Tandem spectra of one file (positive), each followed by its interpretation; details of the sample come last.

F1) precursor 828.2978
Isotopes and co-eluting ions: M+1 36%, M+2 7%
* 85.0290 : 100 (C4H5O2+)
* 127.0392 : 85 (C6H7O3+)
* 145.0497 : 77 (C6H9O4+)
* 325.1136 : 71 (C12H21O10+)
* 289.0924 : 27 (C12H17O8+)
* 97.0289 : 23 (C5H5O2+)
* 69.0337 : 21 (C4H5O+)
* 163.0607 : 20 (C6H11O5+)
* 271.0811 : 16 (C12H15O7+)
* 259.0819 : 11 (C11H15O7+)
* 223.0617 : 9
* 73.0289 : 8 (C3H5O2+)
* 253.0732 : 8
* 221.8986 : 7
* 393.4832 : 7
* 115.0392 : 7 (C5H7O3+)
* 125.9827 : 7
-> Ion C30H54NO25+, likely [M+NH4]+ of C30H50O25; structure open. Retention 769 s. CE 30.

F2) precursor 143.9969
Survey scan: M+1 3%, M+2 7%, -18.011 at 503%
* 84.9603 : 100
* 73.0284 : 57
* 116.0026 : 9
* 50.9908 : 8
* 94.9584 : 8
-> Not annotated. Retention 773 s. CE 30.

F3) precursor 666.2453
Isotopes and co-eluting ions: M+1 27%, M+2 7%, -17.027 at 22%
* 85.0289 : 100 (C4H5O2+)
* 127.0390 : 91 (C6H7O3+)
* 145.0498 : 87 (C6H9O4+)
* 325.1134 : 44 (C12H21O10+)
* 163.0601 : 27 (C6H11O5+)
* 97.0287 : 21 (C5H5O2+)
* 69.0335 : 19 (C4H5O+)
* 289.0920 : 17 (C12H17O8+)
* 253.0719 : 12 (C12H13O6+)
* 271.0816 : 11 (C12H15O7+)
* 210.8622 : 9
* 569.6741 : 8
* 247.0807 : 7 (C10H15O7+)
* 109.0280 : 7 (C6H5O2+)
* 102.0166 : 6
* 55.0184 : 5 (C3H3O+)
-> Ion C24H44NO20+, likely [M+NH4]+ of C24H40O20; structure open. Likely class: Organooxygen compounds. Retention 778 s. CE 30.
Chance of each structure for C24H40O20 [M+NH4]+: 7% Cyclotetraglucose, OCC1OC2OCC3OC(OC4C(O)C(CO)OC(OCC5OC(OC(C1O)C2O)C(O)C(O)C5O)C4O)C(O)C(O)C3O; 5% OC1C2COC3OC(COC4OC(COC5OC(COC(O2)C(O)C1O)C(O)C(O)C5O)C(O)C(O)C4O)C(O)C(O)C3O; 88% something else

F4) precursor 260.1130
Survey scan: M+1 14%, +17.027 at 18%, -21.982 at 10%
* 260.1129 : 100 (C11H18NO6+ (precursor))
* 242.1023 : 47 (C11H16NO5+ loss of H2O)
* 128.0706 : 21 (C6H10NO2+ loss of C5H8O4)
* 232.1174 : 17 (C10H18NO5+ loss of CO)
* 116.0708 : 16 (C5H10NO2+ loss of C6H8O4)
* 214.1076 : 15 (C10H16NO4+ loss of CH2O2)
* 70.0653 : 9 (C4H8N+ loss of C7H10O6)
* 242.1291 : 5
* 196.0985 : 4
* 81.9747 : 4
* 97.0285 : 3 (C5H5O2+ loss of C6H13NO4)
* 191.9395 : 3
-> Ion formula C11H18NO6+; adduct and structure open. Retention 779 s. CE 30.
Chance of each structure for C11H19NO7 [M+H-H2O]+: 34% O=C(CN1CCCC1C(=O)O)C(O)C(O)C(O)CO; 8% N-(1-Deoxy-1-fructosyl)proline, O=C(O)C1CCCN1CC1(O)OC(CO)C(O)C1O; 58% something else

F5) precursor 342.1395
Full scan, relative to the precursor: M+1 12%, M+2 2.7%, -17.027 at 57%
* 85.0289 : 100 (C4H5O2+)
* 145.0497 : 78 (C6H9O4+ loss of C6H15NO6)
* 127.0391 : 76 (C6H7O3+)
* 69.0336 : 19 (C4H5O+)
* 97.0285 : 11 (C5H5O2+)
* 163.0599 : 10 (C6H11O5+ loss of C6H13NO5)
* 267.9016 : 6
* 262.7316 : 6
* 271.0818 : 6 (C12H15O7+ loss of H9NO3)
* 267.8648 : 5
* 121.0321 : 5
* 180.0877 : 5 (C6H14NO5+ loss of C6H10O5)
* 59.9610 : 4
-> Ion C12H24NO10+, likely [M+NH4]+ of C12H20O10; structure open. Retention 780 s. CE 30.
Chance of each structure for C12H20O10 [M+NH4]+: 11% bis-fructose 2',1:2,1'-dianhydride, OCC1OC2(COC3(CO2)OC(CO)C(O)C3O)C(O)C1O; 10% OCC1OC(O)C(O)C(O)C1OC1OC2COC(C2O)C1O; 10% OCC1OC2OCC3(OCC(O)C(O)C3O)OC2C(O)C1O; 10% OCC1OC2OC3C(OC(CO)C(O)C3O)OC2C(O)C1O; 9% OCC1OC2OCC3(OC(CO)C(O)C3O)OC2C(O)C1O; 50% something else

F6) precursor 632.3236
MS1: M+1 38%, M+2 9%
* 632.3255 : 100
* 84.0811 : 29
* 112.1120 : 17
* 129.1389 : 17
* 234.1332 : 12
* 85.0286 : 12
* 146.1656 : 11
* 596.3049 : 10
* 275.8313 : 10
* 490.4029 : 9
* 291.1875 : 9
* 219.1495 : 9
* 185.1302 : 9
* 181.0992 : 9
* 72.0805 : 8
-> No confident match or formula. Retention 781 s. CE 30.

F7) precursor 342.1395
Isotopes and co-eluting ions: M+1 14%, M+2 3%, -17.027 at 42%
* 85.0289 : 100 (C4H5O2+)
* 127.0389 : 88 (C6H7O3+)
* 145.0496 : 83 (C6H9O4+ loss of C6H15NO6)
* 69.0335 : 21 (C4H5O+)
* 97.0286 : 12 (C5H5O2+)
* 163.0605 : 11 (C6H11O5+ loss of C6H13NO5)
* 55.0182 : 9 (C3H3O+)
* 212.0947 : 7
* 180.0872 : 7 (C6H14NO5+ loss of C6H10O5)
* 203.1479 : 6
* 252.1134 : 6
* 156.0785 : 6
* 244.9337 : 6
-> Ion C12H24NO10+, likely [M+NH4]+ of C12H20O10; structure open. Retention 805 s. CE 30.
Chance of each structure for C12H20O10 [M+NH4]+: 11% bis-fructose 2',1:2,1'-dianhydride, OCC1OC2(COC3(CO2)OC(CO)C(O)C3O)C(O)C1O; 10% OCC1OC(O)C(O)C(O)C1OC1OC2COC(C2O)C1O; 10% OCC1OC2OCC3(OCC(O)C(O)C3O)OC2C(O)C1O; 10% OCC1OC2OC3C(OC(CO)C(O)C3O)OC2C(O)C1O; 9% OCC1OC2OCC3(OC(CO)C(O)C3O)OC2C(O)C1O; 50% something else

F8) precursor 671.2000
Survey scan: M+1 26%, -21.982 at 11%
* 671.2009 : 100 (C24H40NaO20+ (precursor))
* 347.0951 : 88 (C12H20NaO10+)
* 509.1504 : 25 (C20H29O15+ loss of C4H11NaO5)
* 185.0424 : 14 (C6H10NaO5+)
* 397.1835 : 4 (C18H30NaO8+)
* 210.8528 : 4
* 212.0561 : 4
* 154.9030 : 4
* 67.9878 : 4
-> Ion formula C24H40NaO20+; adduct and structure open. Retention 806 s. CE 30.

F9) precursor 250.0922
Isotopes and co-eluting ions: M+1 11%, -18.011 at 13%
* 250.0914 : 100 (C9H16NO7+ (precursor))
* 232.0812 : 81 (C9H14NO6+ loss of H2O)
* 130.0501 : 43 (C5H8NO3+ loss of C4H8O4)
* 106.0502 : 34 (C3H8NO3+ loss of C6H8O4)
* 97.0287 : 28 (C5H5O2+ loss of C4H11NO5)
* 172.0597 : 17 (C7H10NO4+ loss of C2H6O3)
* 184.0607 : 17 (C8H10NO4+ loss of CH6O3)
* 88.0400 : 15 (C3H6NO2+ loss of C6H10O5)
* 204.0881 : 15
* 202.0712 : 14 (C8H12NO5+ loss of CH4O2)
* 127.0389 : 13 (C6H7O3+ loss of C3H9NO4)
* 85.9883 : 12 (C2NO3+ loss of C7H16O4)
* 66.0533 : 10
-> Ion formula C9H16NO7+; adduct and structure open. Retention 806 s. CE 30.

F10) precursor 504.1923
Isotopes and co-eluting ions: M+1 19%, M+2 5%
* 85.0289 : 100 (C4H5O2+)
* 127.0389 : 87 (C6H7O3+)
* 145.0497 : 87 (C6H9O4+)
* 69.0337 : 21 (C4H5O+)
* 289.0918 : 17
* 97.0289 : 14 (C5H5O2+)
* 325.1115 : 12
* 163.0602 : 12 (C6H11O5+)
* 271.0811 : 10 (C12H15O7+)
* 99.0444 : 7 (C5H7O2+)
* 109.0285 : 6 (C6H5O2+)
* 72.0700 : 5
-> Ion C18H34NO15+, likely [M+NH4]+ of C18H30O15; structure open. Likely class: Organooxygen compounds. Retention 806 s. CE 30.

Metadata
Instrument: Thermo Q Exactive HF hybrid Orbitrap
Preparation in this study: Intestinal content lysed in acetonitrile/methanol/ammonium bicarbonate, protein precipitated with methanol, MTBE liquid-liquid extraction, hydrophilic phase analysed by HILIC ( XBridge BEH Amide) on Q Exactive HF, positive mode.
Study design: Mice of the genetically resistant CBA/J strain were switched for two days to a free L-amino acid diet, a casein diet or vivarium chow, without infection. Small intestinal content metabolomics asks how dietary amino acids change the gut metabolome that supports Salmonella Typhimurium colonization.
Run details: run type: pooled QC; material: Feces; chromatography: HILIC; XBridge BEH Amide (100 x 2.1mm,2.5um)
Study: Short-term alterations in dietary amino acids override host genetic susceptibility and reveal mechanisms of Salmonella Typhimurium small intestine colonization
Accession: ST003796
